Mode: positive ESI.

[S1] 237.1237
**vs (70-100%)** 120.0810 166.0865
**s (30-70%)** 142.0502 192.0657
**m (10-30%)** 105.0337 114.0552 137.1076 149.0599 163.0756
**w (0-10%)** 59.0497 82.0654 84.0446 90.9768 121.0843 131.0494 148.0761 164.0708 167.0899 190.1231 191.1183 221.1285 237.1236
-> Diagnostic: 120.0810 phenylalanine immonium. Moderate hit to Ala-phe, CC(N)C(=O)NC(Cc1ccccc1)C(=O)O; C12H16N2O3 as [M+H]+. The formula is firmer than the structure. Class: Organic acids and derivatives / Carboxylic acids and derivatives. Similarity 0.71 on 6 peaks. RT = 60 s

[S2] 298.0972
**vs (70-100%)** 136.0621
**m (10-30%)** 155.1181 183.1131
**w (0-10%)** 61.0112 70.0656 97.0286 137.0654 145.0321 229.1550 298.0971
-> C11H15N5O3S, [M+H]+: 5'-methylthioadenosine or an isomer (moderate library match). C1(O)C(O)C(CSC)OC1n1cnc2c(N)ncnc21. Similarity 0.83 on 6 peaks. RT = 61 s

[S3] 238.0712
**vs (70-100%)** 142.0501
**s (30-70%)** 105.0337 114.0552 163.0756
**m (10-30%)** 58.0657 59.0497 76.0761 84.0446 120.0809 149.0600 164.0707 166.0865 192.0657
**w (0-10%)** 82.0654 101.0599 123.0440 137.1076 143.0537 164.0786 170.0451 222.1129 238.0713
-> The ion is C11H12NO5+. Class: Carboxylic acids and derivatives. Confidence 0.99. RT = 62 s

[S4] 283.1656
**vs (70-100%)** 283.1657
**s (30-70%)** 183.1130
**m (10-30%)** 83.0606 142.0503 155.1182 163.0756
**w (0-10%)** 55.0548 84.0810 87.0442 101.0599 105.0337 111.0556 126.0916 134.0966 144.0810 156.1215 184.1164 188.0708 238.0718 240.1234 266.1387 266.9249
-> Likely formula C14H19NO4 ([M+NH4]+, ion C14H23N2O4+). Confidence 0.76. RT = 63 s

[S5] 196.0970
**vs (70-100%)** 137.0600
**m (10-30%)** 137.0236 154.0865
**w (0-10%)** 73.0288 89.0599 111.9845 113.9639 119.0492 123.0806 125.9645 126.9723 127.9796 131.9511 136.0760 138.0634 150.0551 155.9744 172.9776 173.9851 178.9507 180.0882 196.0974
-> Peaks explained: 154.0865 C8H12NO2+, 137.0600 C8H9O2+, 137.0236 C7H5O3+, 89.0599 C4H9O2+. C10H13NO3, seen as [M+H]+; assigned to N-Acetyldopamine, CC(=O)NCCc1ccc(O)c(O)c1. Class: Phenols. Confidence 0.95. RT = 66 s.
Possible structures for C10H13NO3 [M+H]+ (probability): N-Acetyldopamine, CC(=O)NCCc1ccc(O)c(O)c1, p=0.95; none of these, p=0.05

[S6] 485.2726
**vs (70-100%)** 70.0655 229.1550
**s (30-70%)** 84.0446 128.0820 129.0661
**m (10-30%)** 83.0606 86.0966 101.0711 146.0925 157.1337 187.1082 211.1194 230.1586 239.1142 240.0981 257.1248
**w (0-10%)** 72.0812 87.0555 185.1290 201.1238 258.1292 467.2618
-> Likely formula C21H36N6O7 ([M+H]+, ion C21H37N6O7+). Class: Polypeptides. Confidence 0.96. RT = 68 s.
Possible structures for C21H36N6O7 [M+H]+ (probability): CCC(C)C(NC(=O)C1CCCN1C(=O)C(CCC(N)=O)NC(=O)C(N)CCC(N)=O)C(=O)O (in silico), p=0.11; CC(C)CC(NC(=O)C1CCCN1C(=O)C(CCC(N)=O)NC(=O)C(N)CCC(N)=O)C(=O)O (in silico), p=0.06; none of these, p=0.83

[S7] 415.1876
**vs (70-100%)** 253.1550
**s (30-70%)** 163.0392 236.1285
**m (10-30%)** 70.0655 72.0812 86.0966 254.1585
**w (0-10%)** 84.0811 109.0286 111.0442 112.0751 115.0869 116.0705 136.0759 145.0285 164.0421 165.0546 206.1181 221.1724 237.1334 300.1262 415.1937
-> Peaks explained: 253.1550 C13H21N2O3+, 236.1285 C13H18NO3+, 163.0392 C9H7O3+, 86.0966 C5H12N+, 72.0812 C4H10N+, 70.0655 C4H8N+. Likely formula C22H26N2O6 ([M+H]+, ion C22H27N2O6+). Class: Cinnamic acids and derivatives. Confidence 0.96. RT = 75 s.
Possible structures for C22H26N2O6 [M+H]+ (probability): O=C(C=Cc1ccc(O)c(O)c1)NCCCCNC(=O)CCc1ccc(O)c(O)c1 (in silico), p=0.22; none of these, p=0.78

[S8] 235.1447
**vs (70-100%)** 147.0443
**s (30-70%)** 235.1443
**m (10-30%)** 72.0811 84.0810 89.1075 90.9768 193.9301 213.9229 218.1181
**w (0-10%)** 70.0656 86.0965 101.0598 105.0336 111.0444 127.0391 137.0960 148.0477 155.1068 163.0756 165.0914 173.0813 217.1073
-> Likely formula C13H18N2O2 ([M+H]+, ion C13H19N2O2+). Confidence 0.94. RT = 75 s.
Possible structures for C13H18N2O2 [M+H]+ (probability): Coumaroyl putrescin, NCCCCNC(=O)C=Cc1ccc(O)cc1, p=0.08; N-(4-aminobutyl)-3-(3-hydroxyphenyl)prop-2-enamide, NCCCCNC(=O)C=Cc1cccc(O)c1, p=0.06; none of these, p=0.86

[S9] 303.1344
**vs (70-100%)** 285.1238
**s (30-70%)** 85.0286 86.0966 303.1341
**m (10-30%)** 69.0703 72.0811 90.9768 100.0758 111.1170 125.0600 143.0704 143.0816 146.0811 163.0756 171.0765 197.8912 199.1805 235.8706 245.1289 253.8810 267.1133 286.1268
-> Best ion formula, uncertain: C16H19N2O4+. Confidence 0.80. RT = 75 s

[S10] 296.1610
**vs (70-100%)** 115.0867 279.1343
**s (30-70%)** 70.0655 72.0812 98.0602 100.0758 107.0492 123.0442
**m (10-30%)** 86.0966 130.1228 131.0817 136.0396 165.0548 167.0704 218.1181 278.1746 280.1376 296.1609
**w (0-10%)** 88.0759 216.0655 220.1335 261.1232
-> The ion is C14H22N3O4+. Confidence 0.99. RT = 76 s

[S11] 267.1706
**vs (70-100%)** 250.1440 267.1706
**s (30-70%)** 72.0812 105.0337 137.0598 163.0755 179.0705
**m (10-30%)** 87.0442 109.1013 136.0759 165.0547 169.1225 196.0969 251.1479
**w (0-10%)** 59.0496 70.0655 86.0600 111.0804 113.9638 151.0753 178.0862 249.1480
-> Fragment formulas: 250.1440 C14H20NO3+, 137.0598 C8H9O2+, 105.0337 C7H5O+, 72.0812 C4H10N+. The ion is C14H23N2O3+. Class: Phenols. Confidence 1.00. RT = 76 s

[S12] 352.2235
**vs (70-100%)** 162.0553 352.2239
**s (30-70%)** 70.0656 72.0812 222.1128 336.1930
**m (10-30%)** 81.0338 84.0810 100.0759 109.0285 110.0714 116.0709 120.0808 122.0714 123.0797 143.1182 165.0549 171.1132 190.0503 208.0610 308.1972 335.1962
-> Best ion formula, uncertain: C18H30N3O4+. Confidence 0.86. RT = 81 s

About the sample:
Organism or sample type: Mus musculus
Acquired on: Q Exactive
Study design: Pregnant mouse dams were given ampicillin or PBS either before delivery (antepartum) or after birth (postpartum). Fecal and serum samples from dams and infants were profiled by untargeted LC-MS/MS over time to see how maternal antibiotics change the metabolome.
Method: C18 positive mode DDA Q Exactive
Material: feces
Project: Maternal Infant Mouse Antibiotics
